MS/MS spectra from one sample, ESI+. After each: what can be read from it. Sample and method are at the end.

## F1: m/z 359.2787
[81.070,39] (C6H9+)
[95.086,44] (C7H11+)
[109.102,23] (C8H13+)
[111.080,26] (C7H11O+)
[123.117,66] (C9H15+)
[137.132,22] (C10H17+)
[139.111,20] (C9H15O+)
[149.132,65] (C11H17+)
[157.122,31] (C9H17O2+)
[187.132,44] (C10H19O3+ (loss of C10H20O2))
[293.246,23] (C19H33O2+ (loss of CH6O3))
[299.125,22]
[305.247,100] (C20H33O2+ (loss of 3 H2O))
[323.257,94] (C20H35O3+ (loss of 2 H2O))
Annotation: Formula only (level 4): C20H38O5, [M+H]+. Retention 564 s.

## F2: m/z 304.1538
[174.055,11] (C10H8NO2+ (loss of C7H14O2))
[239.923,9]
[257.933,13]
[258.148,5] (C16H20NO2+ (loss of CH2O2))
[262.939,23]
[280.950,10]
[286.143,100] (C17H20NO3+ (loss of H2O))
[304.154,37] (C17H22NO4+ (precursor))
Annotation: C17H22NO4+; most likely C17H21NO4 as [M+H]+. No structure assigned. Confidence 0.90. Retention 567 s.
Ranked candidates for C17H21NO4 [M+H]+: Hydromorphinol, CN1CCC23c4c5ccc(O)c4OC2C(O)CCC3(O)C1C5 38% | nor-6-Oxycodol, COc1ccc2c3c1OC1C(O)CCC4(O)C(C2)NCCC314 5% | other 57%

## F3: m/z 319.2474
[67.055,9] (C5H7+)
[81.070,20] (C6H9+)
[95.086,29] (C7H11+)
[97.101,6] (C7H13+)
[107.085,6] (C8H11+)
[109.101,24] (C8H13+)
[123.117,17] (C9H15+ (loss of C8H20O5))
[135.117,7] (C10H15+ (loss of C7H20O5))
[147.116,6] (C11H15+ (loss of C6H20O5))
[229.195,12] (C17H25+ (loss of H10O5))
[247.205,22] (C17H27O+ (loss of H8O4))
[265.215,100] (C17H29O2+ (loss of 3 H2O))
[283.226,52] (C17H31O3+ (loss of 2 H2O))
[301.144,5]
Annotation: C17H35O5+; most likely C17H34O5 as [M+H]+. No structure assigned. Confidence 0.93. Retention 570 s.

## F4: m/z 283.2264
[81.070,20] (C6H9+)
[89.060,47]
[95.086,46] (C7H11+ (loss of C10H20O3))
[107.086,14] (C8H11+ (loss of C9H20O3))
[109.101,27] (C8H13+ (loss of C9H18O3))
[114.961,22]
[123.117,16] (C9H15+ (loss of C8H16O3))
[133.086,31]
[134.060,13]
[247.205,20] (C17H27O+ (loss of 2 H2O))
[259.894,13]
[265.180,12]
[265.215,100] (C17H29O2+ (loss of H2O))
[283.226,41] (C17H31O3+ (precursor))
Annotation: The ion is C17H31O3+. Confidence 0.99. Possibly an in-source product of F3. Retention 571 s.

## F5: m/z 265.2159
[67.055,13] (C5H7+ (loss of C12H22O2))
[68.097,13]
[81.070,27] (C6H9+ (loss of C11H20O2))
[95.086,49] (C7H11+ (loss of C10H18O2))
[109.101,27] (C8H13+ (loss of C9H16O2))
[121.101,11] (C9H13+ (loss of C8H16O2))
[122.096,10]
[123.117,24] (C9H15+ (loss of C8H14O2))
[133.101,12] (C10H13+ (loss of C7H16O2))
[205.086,13]
[247.133,11]
[247.169,16]
[247.205,22] (C17H27O+ (loss of H2O))
[265.216,100] (C17H29O2+ (precursor))
Annotation: The ion is C17H29O2+. Confidence 1.00. Co-elutes with F3, which gives this ion as a fragment: possibly formed in the source. Retention 571 s.

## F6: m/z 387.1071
[137.059,5] (C8H9O2+)
[191.070,5] (C11H11O3+ (loss of C9H8O5))
[327.085,6] (C18H15O6+ (loss of C2H4O2))
[341.101,12] (C19H17O6+ (loss of CH2O2))
[351.085,10] (C20H15O6+ (loss of 2 H2O))
[369.096,100] (C20H17O7+ (loss of H2O))
[387.106,18] (C20H19O8+ (precursor))
Annotation: C20H19O8+; most likely C20H18O8 as [M+H]+. No structure assigned. Confidence 0.94. Retention 572 s.

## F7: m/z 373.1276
[133.028,11] (C8H5O2+)
[149.060,30] (C9H9O2+)
[161.059,11] (C10H9O2+)
[177.054,13] (C10H9O3+ (loss of C10H12O4))
[195.065,30] (C10H11O4+ (loss of C10H10O3))
[203.070,20] (C12H11O3+ (loss of C8H10O4))
[221.081,11] (C12H13O4+ (loss of C8H8O3))
[299.091,11] (C17H15O5+ (loss of C3H6O2))
[323.090,9] (C19H15O5+ (loss of CH6O2))
[327.086,34] (C18H15O6+ (loss of C2H6O))
[327.150,11]
[337.106,15] (C20H17O5+ (loss of 2 H2O))
[355.117,100] (C20H19O6+ (loss of H2O))
[373.126,95] (C20H21O7+ (precursor))
Annotation: C20H21O7+; most likely C20H20O7 as [M+H]+. No structure assigned. Confidence 0.82. Retention 576 s.

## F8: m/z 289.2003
[85.065,17] (C5H9O+)
[95.086,15] (C7H11+ (loss of C8H18O5))
[125.071,15]
[129.055,16] (C6H9O3+ (loss of C9H20O2))
[133.101,17] (C10H13+ (loss of C5H16O5))
[137.059,19] (C8H9O2+ (loss of C7H20O3))
[137.096,15] (C9H13O+ (loss of C6H16O4))
[143.107,16] (C8H15O2+ (loss of C7H14O3))
[165.055,18]
[165.090,16]
[235.169,100] (C15H23O2+ (loss of 3 H2O))
[243.174,16]
[253.180,15] (C15H25O3+ (loss of 2 H2O))
[271.168,31]
Annotation: The ion is C15H29O5+. This ion alone may not settle the call. Confidence 0.93. Retention 594 s.

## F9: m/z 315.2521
[67.055,7] (C5H7+)
[81.070,16] (C6H9+)
[95.086,20] (C7H11+)
[97.101,5] (C7H13+)
[109.101,16] (C8H13+)
[121.101,5] (C9H13+ (loss of C9H22O4))
[123.117,10] (C9H15+ (loss of C9H20O4))
[135.117,5] (C10H15+ (loss of C8H20O4))
[137.132,6] (C10H17+ (loss of C8H18O4))
[243.210,7] (C18H27+ (loss of H8O4))
[261.221,22] (C18H29O+ (loss of 3 H2O))
[279.231,100] (C18H31O2+ (loss of 2 H2O))
[297.242,57] (C18H33O3+ (loss of H2O))
[315.253,6] (C18H35O4+ (precursor))
Annotation: The ion is C18H35O4+. Confidence 1.00. Retention 610 s.

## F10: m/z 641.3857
[86.097,63] (C5H12N+)
[185.128,18] (C9H17N2O2+)
[215.139,20] (C10H19N2O3+)
[227.174,13] (C12H23N2O2+)
[231.097,18] (C9H15N2O5+)
[243.133,16] (C9H17N5O3+•)
[268.165,12] (C13H22N3O3+)
[298.211,12] (C13H26N6O2+•)
[326.171,23] (C15H24N3O5+)
[338.207,21] (C17H28N3O4+)
[344.180,15] (C13H24N6O5+•)
[510.290,26]
[623.374,79] (C30H51N6O8+ (loss of H2O))
[641.385,100] (C30H53N6O9+ (precursor))
Annotation: C30H53N6O9+; most likely C30H52N6O9 as [M+H]+. No structure assigned. Class: Carboxylic acids and derivatives. Confidence 0.99. Retention 621 s.

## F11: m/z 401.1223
[341.101,9] (C19H17O6+ (loss of C2H4O2))
[355.117,17] (C20H19O6+ (loss of CH2O2))
[383.111,100] (C21H19O7+ (loss of H2O))
[401.122,26] (C21H21O8+ (precursor))
Annotation: C21H21O8+; most likely C21H20O8 as [M+H]+. No structure assigned. Confidence 0.76. Retention 626 s.
Ranked candidates for C21H20O8 [M+H]+: Nemanolone F, COc1ccc2c(c(=O)c1O)C1OC(C)(C2)Oc2c1cc(CC(C)=O)c(O)c2O 8% | COc1cc(-c2oc3c(OC)cc(CCC(=O)O)cc3c2C=O)cc(OC)c1O (in silico) 8% | other 84%

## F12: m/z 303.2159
[81.070,4] (C6H9+)
[107.085,5] (C8H11+ (loss of C8H20O5))
[121.101,10] (C9H13+ (loss of C7H18O5))
[133.101,5] (C10H13+ (loss of C6H18O5))
[137.096,4] (C9H13O+ (loss of C7H18O4))
[213.164,6] (C16H21+ (loss of H10O5))
[231.173,5] (C16H23O+ (loss of H8O4))
[249.184,100] (C16H25O2+ (loss of 3 H2O))
[267.195,28] (C16H27O3+ (loss of 2 H2O))
Annotation: C16H31O5+; most likely C16H30O5 as [M+H]+. No structure assigned. Confidence 0.96. Retention 631 s.
Ranked candidates for C16H30O5 [M+H]+: CC(O)CCC1C(O)CC(O)C1CCCCCCC(=O)O 7% | xi-8-Hydroxyhexadecanedioic acid, O=C(O)CCCCCCCC(O)CCCCCCC(=O)O 3% | other 90%

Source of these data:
Species: Solanum caavurana
Acquired on: Q Exactive Plus
Preparation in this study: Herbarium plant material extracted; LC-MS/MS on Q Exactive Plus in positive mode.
Material: herbarium plant specimen
Method: positive mode, Q Exactive Plus
Project: RFA Herbarium Solanum samples 2018
Tags: Solanum, Herbarium
